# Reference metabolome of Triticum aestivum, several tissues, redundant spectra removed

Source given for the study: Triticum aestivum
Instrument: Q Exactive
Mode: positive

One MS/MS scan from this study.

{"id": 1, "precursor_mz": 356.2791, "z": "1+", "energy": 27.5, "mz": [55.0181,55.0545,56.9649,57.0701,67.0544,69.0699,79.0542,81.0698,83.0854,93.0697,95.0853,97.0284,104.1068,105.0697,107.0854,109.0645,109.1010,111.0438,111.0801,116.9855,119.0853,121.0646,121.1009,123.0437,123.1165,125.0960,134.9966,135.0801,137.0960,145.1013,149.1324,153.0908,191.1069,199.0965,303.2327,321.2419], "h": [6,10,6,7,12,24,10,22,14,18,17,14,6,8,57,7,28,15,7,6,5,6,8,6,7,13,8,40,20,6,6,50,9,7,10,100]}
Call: The ion is C20H38NO4+. (p = 1.00).
Peak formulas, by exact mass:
- 321.2419: C20H33O3+ (H2O + NH3 lost)
- 199.0965: C10H15O4+
- 191.1069: C12H15O2+
- 153.0908: C9H13O2+
- 149.1324: C11H17+
- 145.1013: C11H13+
- 137.0960: C9H13O+
- 135.0801: C9H11O+
- 125.0960: C8H13O+
- 123.1165: C9H15+
- 123.0437: C7H7O2+
- 121.1009: C9H13+
- 121.0646: C8H9O+
- 119.0853: C9H11+
- 111.0801: C7H11O+
- 111.0438: C6H7O2+
- 109.1010: C8H13+
- 109.0645: C7H9O+
- 107.0854: C8H11+
- 105.0697: C8H9+
- 97.0284: C5H5O2+
- 95.0853: C7H11+
- 93.0697: C7H9+
- 83.0854: C6H11+
- 81.0698: C6H9+
- 79.0542: C6H7+
- 69.0699: C5H9+
- 67.0544: C5H7+
- 57.0701: C4H9+
- 55.0545: C4H7+
- 55.0181: C3H3O+
